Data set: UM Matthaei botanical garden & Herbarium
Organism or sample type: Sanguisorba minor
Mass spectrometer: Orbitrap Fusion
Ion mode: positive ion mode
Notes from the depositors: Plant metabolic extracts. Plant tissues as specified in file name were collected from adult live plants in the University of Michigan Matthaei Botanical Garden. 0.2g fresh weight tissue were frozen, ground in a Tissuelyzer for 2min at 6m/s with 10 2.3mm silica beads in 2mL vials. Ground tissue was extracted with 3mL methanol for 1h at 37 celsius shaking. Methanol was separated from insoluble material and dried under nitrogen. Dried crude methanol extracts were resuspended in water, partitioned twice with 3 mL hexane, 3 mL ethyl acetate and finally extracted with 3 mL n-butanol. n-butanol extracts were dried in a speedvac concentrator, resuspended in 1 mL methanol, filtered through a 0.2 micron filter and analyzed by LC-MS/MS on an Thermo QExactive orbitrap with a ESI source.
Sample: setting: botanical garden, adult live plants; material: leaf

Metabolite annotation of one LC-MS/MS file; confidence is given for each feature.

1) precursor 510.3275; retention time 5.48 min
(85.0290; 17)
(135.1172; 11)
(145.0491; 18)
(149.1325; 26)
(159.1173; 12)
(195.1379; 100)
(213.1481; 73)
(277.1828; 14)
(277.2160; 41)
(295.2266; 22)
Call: C24H48NO10+; most likely C24H44O10 as [M+NH4]+. No structure assigned. Estimated probability 0.94.
Peak assignments: m/z 85.0290 C4H5O2+; m/z 135.1172 C10H15+; m/z 145.0491 C6H9O4+; m/z 149.1325 C11H17+; m/z 159.1173 C12H15+; m/z 195.1379 C12H19O2+; m/z 213.1481 C12H21O3+; m/z 277.1828 C20H23N+•; m/z 277.2160 C18H29O2+

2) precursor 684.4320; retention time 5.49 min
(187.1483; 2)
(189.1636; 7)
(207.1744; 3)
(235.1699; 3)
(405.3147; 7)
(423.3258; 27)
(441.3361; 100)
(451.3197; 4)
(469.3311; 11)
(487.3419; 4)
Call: C36H62NO11+; most likely C36H58O11 as [M+NH4]+. No structure assigned. Estimated probability 0.95.
Peak assignments: m/z 189.1636 C14H21+; m/z 441.3361 C29H45O3+; m/z 487.3419 C30H47O5+

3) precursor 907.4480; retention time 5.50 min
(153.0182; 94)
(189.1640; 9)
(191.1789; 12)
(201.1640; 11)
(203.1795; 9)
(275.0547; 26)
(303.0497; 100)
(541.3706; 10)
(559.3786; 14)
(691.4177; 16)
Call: Not annotated.

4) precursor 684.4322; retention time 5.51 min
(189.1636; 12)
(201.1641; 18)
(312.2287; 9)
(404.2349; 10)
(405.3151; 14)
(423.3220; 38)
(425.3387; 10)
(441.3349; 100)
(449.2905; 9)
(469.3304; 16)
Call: The ion is C36H62NO11+. Estimated probability 0.99.
Peak assignments: m/z 189.1636 C14H21+; m/z 201.1641 C15H21+; m/z 441.3349 C29H45O3+; m/z 449.2905 C26H41O6+

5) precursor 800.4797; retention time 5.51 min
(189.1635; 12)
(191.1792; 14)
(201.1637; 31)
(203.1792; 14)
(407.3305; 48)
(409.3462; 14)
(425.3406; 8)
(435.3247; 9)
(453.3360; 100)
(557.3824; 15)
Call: C41H70NO14+; most likely C41H66O14 as [M+NH4]+. No structure assigned. Estimated probability 0.98.
Peak assignments: m/z 189.1635 C14H21+; m/z 191.1792 C14H23+; m/z 201.1637 C15H21+; m/z 203.1792 C15H23+; m/z 407.3305 C29H43O+; m/z 409.3462 C29H45O+; m/z 425.3406 C29H45O2+; m/z 435.3247 C30H43O2+; m/z 453.3360 C30H45O3+; m/z 557.3824 C34H53O6+

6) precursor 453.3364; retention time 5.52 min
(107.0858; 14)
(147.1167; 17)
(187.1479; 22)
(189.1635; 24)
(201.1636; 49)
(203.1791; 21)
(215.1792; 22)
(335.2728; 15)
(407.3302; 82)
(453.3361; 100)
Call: The ion is C30H45O3+. Estimated probability 1.00.
Peak assignments: m/z 107.0858 C8H11+; m/z 147.1167 C11H15+; m/z 187.1479 C14H19+; m/z 189.1635 C14H21+; m/z 201.1636 C15H21+; m/z 203.1791 C15H23+; m/z 215.1792 C16H23+; m/z 335.2728 C25H35+; m/z 407.3302 C29H43O+ (loss of CH2O2); m/z 453.3361 precursor

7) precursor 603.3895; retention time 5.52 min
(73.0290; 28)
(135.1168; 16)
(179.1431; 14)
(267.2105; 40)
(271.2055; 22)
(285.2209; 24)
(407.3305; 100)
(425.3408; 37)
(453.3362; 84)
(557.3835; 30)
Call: C35H55O8+; most likely C35H54O8 as [M+H]+. No structure assigned. Estimated probability 0.79.
Peak assignments: m/z 73.0290 C3H5O2+; m/z 135.1168 C10H15+; m/z 179.1431 C12H19O+; m/z 267.2105 C20H27+; m/z 271.2055 C19H27O+; m/z 285.2209 C20H29O+; m/z 407.3305 C29H43O+; m/z 425.3408 C29H45O2+; m/z 453.3362 C30H45O3+; m/z 557.3835 C34H53O6+ (loss of CH2O2)

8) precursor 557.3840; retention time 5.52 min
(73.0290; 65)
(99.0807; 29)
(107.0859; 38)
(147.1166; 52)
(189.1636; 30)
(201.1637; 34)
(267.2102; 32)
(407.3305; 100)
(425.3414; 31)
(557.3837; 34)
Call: The ion is C34H53O6+. Estimated probability 0.99.
Peak assignments: m/z 73.0290 C3H5O2+; m/z 99.0807 C6H11O+; m/z 107.0859 C8H11+; m/z 147.1166 C11H15+; m/z 189.1636 C14H21+; m/z 201.1637 C15H21+; m/z 267.2102 C20H27+; m/z 407.3305 C29H43O+; m/z 425.3414 C29H45O2+; m/z 557.3837 precursor

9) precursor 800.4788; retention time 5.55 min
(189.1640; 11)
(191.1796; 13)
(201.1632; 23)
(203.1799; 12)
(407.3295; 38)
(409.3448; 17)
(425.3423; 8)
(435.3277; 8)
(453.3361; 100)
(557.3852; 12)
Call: C41H70NO14+; most likely C41H66O14 as [M+NH4]+. No structure assigned. Estimated probability 0.98.
Peak assignments: m/z 189.1640 C14H21+; m/z 191.1796 C14H23+; m/z 201.1632 C15H21+; m/z 203.1799 C15H23+; m/z 407.3295 C29H43O+; m/z 425.3423 C29H45O2+; m/z 435.3277 C30H43O2+; m/z 453.3361 C30H45O3+; m/z 557.3852 C34H53O6+

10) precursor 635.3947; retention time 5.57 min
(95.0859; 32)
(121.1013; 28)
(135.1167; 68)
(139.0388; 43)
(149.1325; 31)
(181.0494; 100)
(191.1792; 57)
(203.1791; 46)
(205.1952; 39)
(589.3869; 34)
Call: C39H55O7+; most likely C39H54O7 as [M+H]+. No structure assigned. Class: Prenol lipids. Estimated probability 0.96.
Peak assignments: m/z 95.0859 C7H11+; m/z 121.1013 C9H13+; m/z 135.1167 C10H15+; m/z 139.0388 C7H7O3+; m/z 149.1325 C11H17+; m/z 181.0494 C9H9O4+; m/z 191.1792 C14H23+; m/z 203.1791 C15H23+; m/z 205.1952 C15H25+; m/z 589.3869 C38H53O5+ (loss of CH2O2)

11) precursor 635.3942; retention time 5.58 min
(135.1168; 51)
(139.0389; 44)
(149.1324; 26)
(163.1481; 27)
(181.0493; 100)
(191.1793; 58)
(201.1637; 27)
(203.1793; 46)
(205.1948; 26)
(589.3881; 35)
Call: The ion is C39H55O7+. Estimated probability 0.99.
Peak assignments: m/z 135.1168 C10H15+; m/z 139.0389 C7H7O3+; m/z 149.1324 C11H17+; m/z 163.1481 C12H19+; m/z 181.0493 C9H9O4+; m/z 191.1793 C14H23+; m/z 201.1637 C15H21+; m/z 203.1793 C15H23+; m/z 205.1948 C15H25+; m/z 589.3881 C38H53O5+ (loss of CH2O2)

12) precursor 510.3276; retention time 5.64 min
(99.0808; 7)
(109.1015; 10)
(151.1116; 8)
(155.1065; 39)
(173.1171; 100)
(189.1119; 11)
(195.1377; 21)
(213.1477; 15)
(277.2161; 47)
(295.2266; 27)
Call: C24H48NO10+; most likely C24H44O10 as [M+NH4]+. No structure assigned. Estimated probability 0.96.
Peak assignments: m/z 99.0808 C6H11O+; m/z 109.1015 C8H13+; m/z 151.1116 C10H15O+; m/z 155.1065 C9H15O2+; m/z 173.1171 C9H17O3+; m/z 189.1119 C9H17O4+; m/z 195.1377 C12H19O2+; m/z 213.1477 C12H21O3+; m/z 277.2161 C18H29O2+

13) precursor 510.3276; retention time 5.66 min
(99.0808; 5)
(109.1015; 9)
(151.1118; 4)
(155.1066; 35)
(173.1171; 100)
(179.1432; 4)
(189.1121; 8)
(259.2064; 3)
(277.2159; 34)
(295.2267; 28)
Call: C24H48NO10+; most likely C24H44O10 as [M+NH4]+. No structure assigned. Estimated probability 0.93.
Peak assignments: m/z 99.0808 C6H11O+; m/z 109.1015 C8H13+; m/z 151.1118 C10H15O+; m/z 155.1066 C9H15O2+; m/z 173.1171 C9H17O3+; m/z 189.1121 C9H17O4+; m/z 277.2159 C18H29O2+

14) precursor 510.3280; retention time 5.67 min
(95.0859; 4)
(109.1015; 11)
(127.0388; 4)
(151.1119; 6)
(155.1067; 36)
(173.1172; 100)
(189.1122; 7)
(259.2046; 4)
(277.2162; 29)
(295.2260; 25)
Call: C24H48NO10+; most likely C24H44O10 as [M+NH4]+. No structure assigned. Estimated probability 0.95.
Peak assignments: m/z 95.0859 C7H11+; m/z 109.1015 C8H13+; m/z 127.0388 C6H7O3+; m/z 151.1119 C10H15O+; m/z 155.1067 C9H15O2+; m/z 173.1172 C9H17O3+; m/z 189.1122 C9H17O4+; m/z 277.2162 C18H29O2+

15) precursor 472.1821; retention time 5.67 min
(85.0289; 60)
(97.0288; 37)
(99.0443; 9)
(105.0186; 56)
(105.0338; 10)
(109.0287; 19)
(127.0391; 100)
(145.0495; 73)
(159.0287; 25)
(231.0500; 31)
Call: C21H30NO11+; most likely C21H26O11 as [M+NH4]+. No structure assigned. Estimated probability 0.99.
Peak assignments: m/z 85.0289 C4H5O2+; m/z 97.0288 C5H5O2+; m/z 99.0443 C5H7O2+; m/z 105.0186 C3H5O4+; m/z 105.0338 C7H5O+; m/z 109.0287 C6H5O2+; m/z 127.0391 C6H7O3+; m/z 145.0495 C6H9O4+; m/z 159.0287 C6H7O5+; m/z 231.0500 C9H11O7+

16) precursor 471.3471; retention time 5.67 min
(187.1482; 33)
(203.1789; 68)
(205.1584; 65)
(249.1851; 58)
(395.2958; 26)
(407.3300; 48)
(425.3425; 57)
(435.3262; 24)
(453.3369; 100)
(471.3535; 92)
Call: The ion is C30H47O4+. Estimated probability 1.00.
Peak assignments: m/z 187.1482 C14H19+; m/z 203.1789 C15H23+; m/z 205.1584 C14H21O+; m/z 249.1851 C16H25O2+; m/z 395.2958 C27H39O2+ (loss of C3H8O2); m/z 407.3300 C29H43O+ (loss of CH2O2 + H2O); m/z 425.3425 C29H45O2+ (loss of CH2O2); m/z 435.3262 C30H43O2+ (loss of 2 H2O); m/z 453.3369 C30H45O3+ (loss of H2O)

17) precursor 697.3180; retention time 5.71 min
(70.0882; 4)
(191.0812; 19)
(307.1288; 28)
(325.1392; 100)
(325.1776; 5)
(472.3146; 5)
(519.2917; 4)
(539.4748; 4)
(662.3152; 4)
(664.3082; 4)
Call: Unassigned.

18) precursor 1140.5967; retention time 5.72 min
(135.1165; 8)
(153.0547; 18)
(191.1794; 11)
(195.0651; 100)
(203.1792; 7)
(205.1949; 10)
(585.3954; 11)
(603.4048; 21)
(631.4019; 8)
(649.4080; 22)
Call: Unknown.

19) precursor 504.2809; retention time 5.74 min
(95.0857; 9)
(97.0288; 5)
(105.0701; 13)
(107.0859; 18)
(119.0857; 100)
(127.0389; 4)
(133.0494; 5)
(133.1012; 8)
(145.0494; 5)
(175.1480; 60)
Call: C24H42NO10+; most likely C24H38O10 as [M+NH4]+. No structure assigned. Estimated probability 0.99.
Peak assignments: m/z 95.0857 C7H11+; m/z 97.0288 C5H5O2+; m/z 105.0701 C8H9+; m/z 107.0859 C8H11+; m/z 119.0857 C9H11+; m/z 127.0389 C6H7O3+; m/z 133.0494 C5H9O4+; m/z 133.1012 C10H13+; m/z 145.0494 C6H9O4+; m/z 175.1480 C13H19+

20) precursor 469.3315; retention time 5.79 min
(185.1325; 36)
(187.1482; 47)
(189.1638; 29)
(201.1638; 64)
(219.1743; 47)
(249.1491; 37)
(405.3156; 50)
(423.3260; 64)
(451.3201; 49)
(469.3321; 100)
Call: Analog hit: Asiatic Acid | CC1CCC2(C(=O)O)CCC3(C)C(=CCC4C5(C)CC(O)C(O)C(C)(CO)C5CCC43C)C2C1C | [M+H-H2O]+ | delta -2.0157 | -H2. Ion formula C30H45O4+. Treat the relationship as a lead only.
Peak assignments: m/z 185.1325 C14H17+; m/z 187.1482 C14H19+; m/z 189.1638 C14H21+; m/z 201.1638 C15H21+; m/z 219.1743 C15H23O+; m/z 405.3156 C29H41O+ (loss of CH2O2 + H2O); m/z 423.3260 C29H43O2+ (loss of CH2O2); m/z 451.3201 C30H43O3+ (loss of H2O); m/z 469.3321 precursor

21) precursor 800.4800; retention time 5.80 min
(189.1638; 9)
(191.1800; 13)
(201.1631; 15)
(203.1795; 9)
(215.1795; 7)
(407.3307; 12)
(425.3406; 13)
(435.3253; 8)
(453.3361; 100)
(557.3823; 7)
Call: C41H70NO14+; most likely C41H66O14 as [M+NH4]+. No structure assigned. Estimated probability 0.95.
Peak assignments: m/z 189.1638 C14H21+; m/z 191.1800 C14H23+; m/z 201.1631 C15H21+; m/z 203.1795 C15H23+; m/z 215.1795 C16H23+; m/z 407.3307 C29H43O+; m/z 425.3406 C29H45O2+; m/z 435.3253 C30H43O2+; m/z 453.3361 C30H45O3+; m/z 557.3823 C34H53O6+

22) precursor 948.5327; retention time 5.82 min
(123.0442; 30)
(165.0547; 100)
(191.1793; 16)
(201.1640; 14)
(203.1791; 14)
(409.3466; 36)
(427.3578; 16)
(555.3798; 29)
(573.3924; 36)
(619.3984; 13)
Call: The ion is C50H78NO16+. Estimated probability 0.93.
Peak assignments: m/z 123.0442 C7H7O2+; m/z 165.0547 C9H9O3+; m/z 191.1793 C14H23+; m/z 201.1640 C15H21+; m/z 203.1791 C15H23+; m/z 409.3466 C29H45O+; m/z 427.3578 C29H47O2+; m/z 555.3798 C30H53NO8+•; m/z 573.3924 C38H53O4+; m/z 619.3984 C39H55O6+

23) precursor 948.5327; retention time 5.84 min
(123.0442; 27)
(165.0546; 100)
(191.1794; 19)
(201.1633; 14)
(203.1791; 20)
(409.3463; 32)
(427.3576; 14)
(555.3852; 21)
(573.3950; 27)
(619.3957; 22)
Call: The ion is C50H78NO16+. Estimated probability 0.93.
Peak assignments: m/z 123.0442 C7H7O2+; m/z 165.0546 C9H9O3+; m/z 191.1794 C14H23+; m/z 201.1633 C15H21+; m/z 203.1791 C15H23+; m/z 409.3463 C29H45O+; m/z 427.3576 C29H47O2+; m/z 555.3852 C38H51O3+; m/z 573.3950 C38H53O4+; m/z 619.3957 C31H57NO11+•

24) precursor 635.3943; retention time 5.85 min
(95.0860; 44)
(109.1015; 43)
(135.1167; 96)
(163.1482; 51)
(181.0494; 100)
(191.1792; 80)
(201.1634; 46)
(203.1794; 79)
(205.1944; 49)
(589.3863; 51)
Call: The ion is C39H55O7+. Class: Prenol lipids. Estimated probability 0.99.
Peak assignments: m/z 95.0860 C7H11+; m/z 109.1015 C8H13+; m/z 135.1167 C10H15+; m/z 163.1482 C12H19+; m/z 181.0494 C9H9O4+; m/z 191.1792 C14H23+; m/z 201.1634 C15H21+; m/z 203.1794 C15H23+; m/z 205.1944 C15H25+

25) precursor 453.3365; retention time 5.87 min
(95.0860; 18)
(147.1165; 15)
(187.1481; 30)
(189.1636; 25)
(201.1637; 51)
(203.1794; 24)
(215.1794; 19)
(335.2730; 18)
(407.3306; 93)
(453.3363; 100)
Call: The ion is C30H45O3+. Class: Prenol lipids. Estimated probability 1.00.
Peak assignments: m/z 95.0860 C7H11+; m/z 147.1165 C11H15+; m/z 187.1481 C14H19+; m/z 189.1636 C14H21+; m/z 201.1637 C15H21+; m/z 203.1794 C15H23+; m/z 215.1794 C16H23+; m/z 335.2730 C25H35+; m/z 407.3306 C29H43O+ (loss of CH2O2); m/z 453.3363 precursor

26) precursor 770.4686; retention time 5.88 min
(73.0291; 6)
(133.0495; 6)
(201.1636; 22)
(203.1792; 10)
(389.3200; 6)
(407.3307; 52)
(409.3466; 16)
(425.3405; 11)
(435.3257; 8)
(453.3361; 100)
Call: C40H68NO13+; most likely C40H64O13 as [M+NH4]+. No structure assigned. Estimated probability 0.98.
Peak assignments: m/z 73.0291 C3H5O2+; m/z 133.0495 C5H9O4+; m/z 201.1636 C15H21+; m/z 203.1792 C15H23+; m/z 389.3200 C29H41+; m/z 407.3307 C29H43O+; m/z 409.3466 C29H45O+; m/z 425.3405 C29H45O2+; m/z 453.3361 C30H45O3+

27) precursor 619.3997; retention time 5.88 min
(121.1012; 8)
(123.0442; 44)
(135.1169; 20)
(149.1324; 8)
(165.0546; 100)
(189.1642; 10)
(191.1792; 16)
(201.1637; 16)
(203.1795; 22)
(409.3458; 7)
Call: The ion is C39H55O6+. Estimated probability 0.94.
Peak assignments: m/z 121.1012 C9H13+; m/z 123.0442 C7H7O2+; m/z 135.1169 C10H15+; m/z 149.1324 C11H17+; m/z 165.0546 C9H9O3+; m/z 189.1642 C14H21+; m/z 191.1792 C14H23+; m/z 201.1637 C15H21+; m/z 203.1795 C15H23+; m/z 409.3458 C29H45O+

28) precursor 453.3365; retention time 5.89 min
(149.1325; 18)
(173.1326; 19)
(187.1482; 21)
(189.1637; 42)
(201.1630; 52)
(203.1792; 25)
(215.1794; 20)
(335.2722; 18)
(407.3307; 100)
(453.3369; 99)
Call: The ion is C30H45O3+. Class: Prenol lipids. Estimated probability 1.00.
Peak assignments: m/z 149.1325 C11H17+; m/z 173.1326 C13H17+; m/z 187.1482 C14H19+; m/z 189.1637 C14H21+; m/z 203.1792 C15H23+; m/z 215.1794 C16H23+; m/z 335.2722 C25H35+; m/z 407.3307 C29H43O+ (loss of CH2O2); m/z 453.3369 precursor

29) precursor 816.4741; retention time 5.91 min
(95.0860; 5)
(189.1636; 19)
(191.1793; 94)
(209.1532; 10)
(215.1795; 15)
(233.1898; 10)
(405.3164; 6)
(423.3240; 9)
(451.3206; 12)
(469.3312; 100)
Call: C41H70NO15+; most likely C41H66O15 as [M+NH4]+. No structure assigned. Estimated probability 0.98.
Peak assignments: m/z 95.0860 C7H11+; m/z 189.1636 C14H21+; m/z 191.1793 C14H23+; m/z 209.1532 C13H21O2+; m/z 215.1795 C16H23+; m/z 233.1898 C16H25O+; m/z 405.3164 C29H41O+; m/z 469.3312 C30H45O4+

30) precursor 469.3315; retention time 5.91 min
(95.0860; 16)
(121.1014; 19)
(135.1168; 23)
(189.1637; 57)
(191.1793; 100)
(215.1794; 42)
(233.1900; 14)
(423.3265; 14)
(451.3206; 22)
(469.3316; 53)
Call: The ion is C30H45O4+. Estimated probability 1.00.
Peak assignments: m/z 95.0860 C7H11+; m/z 121.1014 C9H13+; m/z 135.1168 C10H15+; m/z 189.1637 C14H21+; m/z 191.1793 C14H23+; m/z 215.1794 C16H23+; m/z 233.1900 C16H25O+; m/z 423.3265 C29H43O2+ (loss of CH2O2); m/z 451.3206 C30H43O3+ (loss of H2O); m/z 469.3316 precursor

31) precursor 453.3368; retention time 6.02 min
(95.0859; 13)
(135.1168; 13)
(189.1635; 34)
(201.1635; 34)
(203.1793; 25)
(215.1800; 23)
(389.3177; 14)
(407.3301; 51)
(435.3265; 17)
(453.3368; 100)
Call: The ion is C30H45O3+. Class: Prenol lipids. Estimated probability 1.00.
Peak assignments: m/z 95.0859 C7H11+; m/z 135.1168 C10H15+; m/z 189.1635 C14H21+; m/z 201.1635 C15H21+; m/z 203.1793 C15H23+; m/z 215.1800 C16H23+; m/z 407.3301 C29H43O+ (loss of CH2O2); m/z 435.3265 C30H43O2+ (loss of H2O); m/z 453.3368 precursor

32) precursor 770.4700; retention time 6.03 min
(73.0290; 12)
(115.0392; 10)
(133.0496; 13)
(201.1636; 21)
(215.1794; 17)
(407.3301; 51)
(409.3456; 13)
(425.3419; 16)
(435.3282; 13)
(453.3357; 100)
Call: C40H68NO13+; most likely C40H64O13 as [M+NH4]+. No structure assigned. Estimated probability 0.98.
Peak assignments: m/z 73.0290 C3H5O2+; m/z 115.0392 C5H7O3+; m/z 133.0496 C5H9O4+; m/z 201.1636 C15H21+; m/z 215.1794 C16H23+; m/z 407.3301 C29H43O+; m/z 409.3456 C29H45O+; m/z 425.3419 C29H45O2+; m/z 453.3357 C30H45O3+

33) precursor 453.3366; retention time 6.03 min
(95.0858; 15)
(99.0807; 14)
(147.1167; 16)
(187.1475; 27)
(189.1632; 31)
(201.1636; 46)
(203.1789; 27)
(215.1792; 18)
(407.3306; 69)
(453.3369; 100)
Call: The ion is C30H45O3+. Class: Prenol lipids. Estimated probability 1.00.
Peak assignments: m/z 95.0858 C7H11+; m/z 99.0807 C6H11O+; m/z 147.1167 C11H15+; m/z 187.1475 C14H19+; m/z 189.1632 C14H21+; m/z 201.1636 C15H21+; m/z 203.1789 C15H23+; m/z 215.1792 C16H23+; m/z 407.3306 C29H43O+ (loss of CH2O2); m/z 453.3369 precursor

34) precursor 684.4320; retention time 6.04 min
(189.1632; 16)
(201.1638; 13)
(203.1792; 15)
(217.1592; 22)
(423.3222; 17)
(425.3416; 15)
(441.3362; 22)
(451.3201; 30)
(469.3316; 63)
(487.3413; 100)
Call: C36H62NO11+; most likely C36H58O11 as [M+NH4]+. No structure assigned. Class: Prenol lipids. Estimated probability 0.98.
Peak assignments: m/z 189.1632 C14H21+; m/z 201.1638 C15H21+; m/z 203.1792 C15H23+; m/z 217.1592 C15H21O+; m/z 425.3416 C29H45O2+; m/z 441.3362 C29H45O3+; m/z 487.3413 C30H47O5+

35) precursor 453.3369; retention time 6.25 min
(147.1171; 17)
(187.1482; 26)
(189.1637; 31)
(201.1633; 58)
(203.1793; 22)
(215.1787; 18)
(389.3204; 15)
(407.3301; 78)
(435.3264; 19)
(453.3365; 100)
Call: The ion is C30H45O3+. Class: Prenol lipids. Estimated probability 1.00.
Peak assignments: m/z 147.1171 C11H15+; m/z 187.1482 C14H19+; m/z 189.1637 C14H21+; m/z 201.1633 C15H21+; m/z 203.1793 C15H23+; m/z 215.1787 C16H23+; m/z 389.3204 C29H41+ (loss of CH2O2 + H2O); m/z 407.3301 C29H43O+ (loss of CH2O2); m/z 435.3264 C30H43O2+ (loss of H2O); m/z 453.3365 precursor

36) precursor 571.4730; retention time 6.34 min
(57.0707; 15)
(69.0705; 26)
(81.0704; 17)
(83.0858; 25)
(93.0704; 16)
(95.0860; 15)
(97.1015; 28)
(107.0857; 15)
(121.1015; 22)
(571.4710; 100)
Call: The ion is C37H63O4+. Estimated probability 0.99.
Peak assignments: m/z 57.0707 C4H9+; m/z 69.0705 C5H9+; m/z 81.0704 C6H9+; m/z 83.0858 C6H11+; m/z 93.0704 C7H9+; m/z 95.0860 C7H11+; m/z 97.1015 C7H13+; m/z 107.0857 C8H11+; m/z 121.1015 C9H13+; m/z 571.4710 precursor

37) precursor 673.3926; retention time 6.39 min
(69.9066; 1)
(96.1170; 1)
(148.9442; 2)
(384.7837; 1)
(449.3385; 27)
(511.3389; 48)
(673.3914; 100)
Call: The ion is C36H58NaO10+. Estimated probability 0.92.
Possible structures for C36H58O10 [M+Na]+ (probability): Pedunculoside, CC1CCC2(C(=O)OC3OC(CO)C(O)C(O)C3O)CCC3(C)C(=CCC4C5(C)CCC(O)C(C)(CO)C5CCC43C)C2C1(C)O: 0.29; CC1(C)CCC2(C(=O)OC3OC(CO)C(O)C(O)C3O)CCC3(C)C(=CCC4C5(C)CCC(O)C(C)(CO)C5CCC43C)C2C1O: 0.03; something else: 0.68
Peak assignments: m/z 449.3385 C29H46NaO2+; m/z 511.3389 C30H48NaO5+; m/z 673.3914 precursor

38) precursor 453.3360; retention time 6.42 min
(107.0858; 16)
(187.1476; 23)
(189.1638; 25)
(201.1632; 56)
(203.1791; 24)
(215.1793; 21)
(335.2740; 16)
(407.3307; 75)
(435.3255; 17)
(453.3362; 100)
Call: The ion is C30H45O3+. Class: Prenol lipids. Estimated probability 1.00.
Peak assignments: m/z 107.0858 C8H11+; m/z 187.1476 C14H19+; m/z 189.1638 C14H21+; m/z 201.1632 C15H21+; m/z 203.1791 C15H23+; m/z 215.1793 C16H23+; m/z 335.2740 C25H35+; m/z 407.3307 C29H43O+ (loss of CH2O2); m/z 435.3255 C30H43O2+ (loss of H2O); m/z 453.3362 precursor
